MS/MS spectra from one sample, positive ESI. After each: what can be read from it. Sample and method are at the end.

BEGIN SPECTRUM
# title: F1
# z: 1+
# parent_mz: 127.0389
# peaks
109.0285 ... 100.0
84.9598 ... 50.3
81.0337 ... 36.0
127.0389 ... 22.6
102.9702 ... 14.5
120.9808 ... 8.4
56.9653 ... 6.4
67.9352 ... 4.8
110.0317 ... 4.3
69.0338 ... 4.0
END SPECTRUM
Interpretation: Composition C6H7O3+; not identified further. Observed at 0.1 min.
Peaks: m/z 69.0338 C4H5O+ loss of C2H2O2; m/z 81.0337 C5H5O+ loss of CH2O2; m/z 109.0285 C6H5O2+ loss of H2O; m/z 127.0389 C6H7O3+ (precursor)

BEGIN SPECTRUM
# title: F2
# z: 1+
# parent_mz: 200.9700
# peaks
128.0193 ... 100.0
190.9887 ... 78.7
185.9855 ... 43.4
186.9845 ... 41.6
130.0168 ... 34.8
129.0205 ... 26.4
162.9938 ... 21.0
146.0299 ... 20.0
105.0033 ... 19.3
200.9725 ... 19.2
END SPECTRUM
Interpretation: Unknown. Observed at 0.2 min.

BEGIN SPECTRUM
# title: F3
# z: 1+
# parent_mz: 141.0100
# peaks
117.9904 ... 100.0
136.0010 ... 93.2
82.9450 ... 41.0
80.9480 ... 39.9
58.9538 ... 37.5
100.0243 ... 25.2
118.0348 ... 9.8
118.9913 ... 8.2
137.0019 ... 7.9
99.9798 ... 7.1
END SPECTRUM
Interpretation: Unassigned. Observed at 0.2 min.

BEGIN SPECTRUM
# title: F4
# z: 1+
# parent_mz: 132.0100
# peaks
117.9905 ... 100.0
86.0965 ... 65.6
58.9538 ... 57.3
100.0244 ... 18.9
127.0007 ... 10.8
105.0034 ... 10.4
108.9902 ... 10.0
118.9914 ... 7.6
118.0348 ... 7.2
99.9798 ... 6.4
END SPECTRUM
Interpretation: No annotation. Observed at 0.3 min.

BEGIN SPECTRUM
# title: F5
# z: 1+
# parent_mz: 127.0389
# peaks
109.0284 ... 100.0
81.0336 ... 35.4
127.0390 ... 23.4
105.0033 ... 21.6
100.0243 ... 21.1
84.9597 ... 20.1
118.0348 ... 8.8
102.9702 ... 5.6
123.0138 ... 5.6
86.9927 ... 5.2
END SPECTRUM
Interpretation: Composition C6H7O3+; not identified further. Observed at 0.4 min.
Peaks: m/z 81.0336 C5H5O+ loss of CH2O2; m/z 109.0284 C6H5O2+ loss of H2O; m/z 127.0390 C6H7O3+ (precursor)

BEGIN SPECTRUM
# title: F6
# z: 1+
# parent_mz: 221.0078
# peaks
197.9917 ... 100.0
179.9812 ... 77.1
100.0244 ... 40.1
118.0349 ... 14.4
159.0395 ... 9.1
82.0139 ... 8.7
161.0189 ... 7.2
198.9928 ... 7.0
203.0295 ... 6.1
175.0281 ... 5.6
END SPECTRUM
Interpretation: Unassigned. Observed at 0.4 min.

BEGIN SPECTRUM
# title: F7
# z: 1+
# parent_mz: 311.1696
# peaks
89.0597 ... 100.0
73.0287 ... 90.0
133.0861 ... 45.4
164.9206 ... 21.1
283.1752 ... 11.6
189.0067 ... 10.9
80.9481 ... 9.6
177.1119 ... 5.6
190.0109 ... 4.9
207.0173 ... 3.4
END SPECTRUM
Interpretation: C13H27O8+; most likely C13H26O8 as [M+H]+. No structure assigned. Likely class: Carboxylic acids and derivatives. Observed at 0.4 min.
Possible structures for C13H26O8 [M+H]+ (probability): O=COCCOCCOCCOCCOCCOCCO 0.57; O=C(O)CCOCCOCCOCCOCCOCCO 0.03; not listed 0.40
Peaks: m/z 73.0287 C3H5O2+; m/z 89.0597 C4H9O2+; m/z 133.0861 C6H13O3+ loss of C7H14O5; m/z 177.1119 C8H17O4+ loss of C5H10O4; m/z 283.1752 C12H27O7+ loss of CO

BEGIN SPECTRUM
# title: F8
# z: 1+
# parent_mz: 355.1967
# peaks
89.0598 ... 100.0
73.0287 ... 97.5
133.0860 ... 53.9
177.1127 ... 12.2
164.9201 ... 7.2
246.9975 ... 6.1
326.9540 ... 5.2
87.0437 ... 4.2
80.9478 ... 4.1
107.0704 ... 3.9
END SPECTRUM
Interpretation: C15H31O9+; most likely C15H30O9 as [M+H]+. No structure assigned. Observed at 0.4 min.
Possible structures for C15H30O9 [M+H]+ (probability): O=COCCOCCOCCOCCOCCOCCOCCO (in silico) 0.22; not listed 0.78
Peaks: m/z 73.0287 C3H5O2+; m/z 87.0437 C4H7O2+; m/z 89.0598 C4H9O2+; m/z 133.0860 C6H13O3+; m/z 177.1127 C8H17O4+ loss of C7H14O5

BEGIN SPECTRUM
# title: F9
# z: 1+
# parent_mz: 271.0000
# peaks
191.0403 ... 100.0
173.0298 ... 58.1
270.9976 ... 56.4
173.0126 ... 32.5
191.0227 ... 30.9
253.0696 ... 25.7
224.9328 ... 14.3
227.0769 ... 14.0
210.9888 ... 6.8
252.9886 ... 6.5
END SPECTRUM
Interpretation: No annotation. Observed at 0.5 min.

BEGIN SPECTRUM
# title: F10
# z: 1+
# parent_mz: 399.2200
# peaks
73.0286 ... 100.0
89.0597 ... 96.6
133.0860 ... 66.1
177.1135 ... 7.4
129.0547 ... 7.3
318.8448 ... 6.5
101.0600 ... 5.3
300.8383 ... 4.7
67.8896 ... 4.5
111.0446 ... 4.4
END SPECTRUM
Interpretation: C17H35O10+; most likely C17H34O10 as [M+H]+. No structure assigned. Observed at 0.5 min.
Possible structures for C17H34O10 [M+H]+ (probability): O=COCCOCCOCCOCCOCCOCCOCCOCCO (in silico) 0.17; O=C(O)CCOCCOCCOCCOCCOCCOCCOCCO 0.15; not listed 0.68
Peaks: m/z 73.0286 C3H5O2+; m/z 89.0597 C4H9O2+; m/z 101.0600 C5H9O2+; m/z 111.0446 C6H7O2+; m/z 129.0547 C6H9O3+; m/z 133.0860 C6H13O3+

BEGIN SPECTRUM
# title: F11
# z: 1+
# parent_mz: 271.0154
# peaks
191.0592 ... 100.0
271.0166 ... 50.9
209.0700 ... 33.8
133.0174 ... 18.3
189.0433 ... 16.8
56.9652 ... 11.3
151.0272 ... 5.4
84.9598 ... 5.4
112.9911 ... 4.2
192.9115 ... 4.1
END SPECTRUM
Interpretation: No confident match or formula. Observed at 0.6 min.

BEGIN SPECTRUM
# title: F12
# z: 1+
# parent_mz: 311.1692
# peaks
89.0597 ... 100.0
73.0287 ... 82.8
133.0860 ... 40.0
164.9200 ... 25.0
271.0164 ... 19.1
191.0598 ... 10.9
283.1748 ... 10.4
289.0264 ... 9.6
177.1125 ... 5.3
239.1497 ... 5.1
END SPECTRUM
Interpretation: C13H27O8+; most likely C13H26O8 as [M+H]+. No structure assigned. Observed at 0.6 min.
Possible structures for C13H26O8 [M+H]+ (probability): O=COCCOCCOCCOCCOCCOCCO 0.57; O=C(O)CCOCCOCCOCCOCCOCCO 0.03; not listed 0.40
Peaks: m/z 73.0287 C3H5O2+; m/z 89.0597 C4H9O2+; m/z 133.0860 C6H13O3+ loss of C7H14O5; m/z 177.1125 C8H17O4+ loss of C5H10O4; m/z 239.1497 C10H23O6+ loss of C3H4O2; m/z 283.1748 C12H27O7+ loss of CO

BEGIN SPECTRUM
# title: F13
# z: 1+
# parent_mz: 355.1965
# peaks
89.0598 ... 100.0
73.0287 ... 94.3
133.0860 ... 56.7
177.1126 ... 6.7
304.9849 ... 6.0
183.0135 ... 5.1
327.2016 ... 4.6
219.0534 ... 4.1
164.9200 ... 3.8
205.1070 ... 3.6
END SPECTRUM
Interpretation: C15H31O9+; most likely C15H30O9 as [M+H]+. No structure assigned. Observed at 0.6 min.
Possible structures for C15H30O9 [M+H]+ (probability): O=COCCOCCOCCOCCOCCOCCOCCO (in silico) 0.22; not listed 0.78
Peaks: m/z 73.0287 C3H5O2+; m/z 89.0598 C4H9O2+; m/z 133.0860 C6H13O3+; m/z 177.1126 C8H17O4+ loss of C7H14O5; m/z 183.0135 C4H7O8+ loss of C11H24O; m/z 327.2016 C14H31O8+ loss of CO

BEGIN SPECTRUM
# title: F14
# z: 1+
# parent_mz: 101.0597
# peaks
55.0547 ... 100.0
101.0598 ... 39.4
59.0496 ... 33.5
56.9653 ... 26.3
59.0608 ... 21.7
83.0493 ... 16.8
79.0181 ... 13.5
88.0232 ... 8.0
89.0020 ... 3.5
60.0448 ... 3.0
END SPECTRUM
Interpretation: Composition C5H9O2+; not identified further. Possibly formed in the source. Observed at 0.6 min.
Peaks: m/z 55.0547 C4H7+ loss of CH2O2; m/z 59.0496 C3H7O+ loss of C2H2O; m/z 83.0493 C5H7O+ loss of H2O; m/z 101.0598 C5H9O2+ (precursor)

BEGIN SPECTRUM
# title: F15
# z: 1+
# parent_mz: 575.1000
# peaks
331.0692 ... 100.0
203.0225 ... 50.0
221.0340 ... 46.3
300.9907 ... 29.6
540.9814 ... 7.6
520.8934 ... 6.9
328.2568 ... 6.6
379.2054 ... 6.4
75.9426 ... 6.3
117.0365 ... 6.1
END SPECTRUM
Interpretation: Unknown. Observed at 0.8 min.

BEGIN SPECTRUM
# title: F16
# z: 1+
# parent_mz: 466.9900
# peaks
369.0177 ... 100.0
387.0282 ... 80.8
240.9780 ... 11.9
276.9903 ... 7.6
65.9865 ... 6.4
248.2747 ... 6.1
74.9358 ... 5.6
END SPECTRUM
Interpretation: Unassigned. Observed at 0.8 min.

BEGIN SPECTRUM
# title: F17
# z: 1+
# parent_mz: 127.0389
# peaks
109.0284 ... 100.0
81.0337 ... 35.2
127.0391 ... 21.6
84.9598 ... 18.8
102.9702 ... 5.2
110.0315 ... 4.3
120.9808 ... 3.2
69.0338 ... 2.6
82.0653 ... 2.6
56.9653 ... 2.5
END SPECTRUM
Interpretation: Composition C6H7O3+; not identified further. Observed at 0.8 min.
Peaks: m/z 81.0337 C5H5O+ loss of CH2O2; m/z 109.0284 C6H5O2+ loss of H2O; m/z 127.0391 C6H7O3+ (precursor)

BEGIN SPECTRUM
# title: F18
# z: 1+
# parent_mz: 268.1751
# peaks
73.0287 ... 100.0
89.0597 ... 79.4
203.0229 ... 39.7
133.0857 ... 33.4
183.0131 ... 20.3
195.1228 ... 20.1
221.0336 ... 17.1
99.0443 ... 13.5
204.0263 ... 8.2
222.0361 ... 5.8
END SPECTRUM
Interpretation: C11H26NO6+; most likely C11H22O6 as [M+NH4]+. No structure assigned. Observed at 0.9 min.
Possible structures for C11H22O6 [M+NH4]+ (probability): CCOCCOCCOCCOCCOC=O (in silico) 0.10; 3-[2-[2-[2-(2-hydroxyethoxy)ethoxy]ethoxy]ethoxy]propanal, O=CCCOCCOCCOCCOCCO 0.09; 2-[2-[2-[2-(oxiran-2-ylmethoxy)ethoxy]ethoxy]ethoxy]ethanol, OCCOCCOCCOCCOCC1CO1 0.04; not listed 0.77
Peaks: m/z 73.0287 C3H5O2+ loss of C8H21NO4; m/z 89.0597 C4H9O2+ loss of C7H17NO4; m/z 99.0443 C5H7O2+ loss of C6H19NO4; m/z 133.0857 C6H13O3+ loss of C5H13NO3; m/z 195.1228 C8H19O5+ loss of C3H7NO

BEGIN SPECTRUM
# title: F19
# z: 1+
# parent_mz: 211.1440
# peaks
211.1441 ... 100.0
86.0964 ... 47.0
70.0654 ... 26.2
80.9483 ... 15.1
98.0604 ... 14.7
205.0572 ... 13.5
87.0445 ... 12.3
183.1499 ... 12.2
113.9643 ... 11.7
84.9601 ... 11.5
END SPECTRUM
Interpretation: Composition C11H19N2O2+; not identified further. Observed at 0.9 min.
Peaks: m/z 70.0654 C4H8N+ loss of C7H11NO2; m/z 86.0964 C5H12N+ loss of C6H7NO2; m/z 87.0445 C4H7O2+ loss of C7H12N2; m/z 98.0604 C5H8NO+ loss of C6H11NO; m/z 183.1499 C10H19N2O+ loss of CO; m/z 211.1441 C11H19N2O2+ (precursor)

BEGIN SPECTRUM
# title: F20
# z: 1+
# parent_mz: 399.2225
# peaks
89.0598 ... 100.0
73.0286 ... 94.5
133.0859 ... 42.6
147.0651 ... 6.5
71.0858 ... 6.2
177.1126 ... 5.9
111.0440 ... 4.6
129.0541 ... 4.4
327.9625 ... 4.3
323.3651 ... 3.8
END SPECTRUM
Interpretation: C17H35O10+; most likely C17H34O10 as [M+H]+. No structure assigned. Observed at 0.9 min.
Possible structures for C17H34O10 [M+H]+ (probability): O=COCCOCCOCCOCCOCCOCCOCCOCCO (in silico) 0.17; O=C(O)CCOCCOCCOCCOCCOCCOCCOCCO 0.15; not listed 0.68
Peaks: m/z 71.0858 C5H11+; m/z 73.0286 C3H5O2+; m/z 89.0598 C4H9O2+; m/z 111.0440 C6H7O2+; m/z 129.0541 C6H9O3+; m/z 133.0859 C6H13O3+; m/z 147.0651 C6H11O4+; m/z 177.1126 C8H17O4+

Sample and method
Source given for the study: environmental samples
Acquired on: Q Exactive
Preparation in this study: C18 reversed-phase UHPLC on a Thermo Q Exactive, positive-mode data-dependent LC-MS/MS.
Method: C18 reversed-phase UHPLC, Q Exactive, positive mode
Data set: EMP 500 Metabolomics
Keywords: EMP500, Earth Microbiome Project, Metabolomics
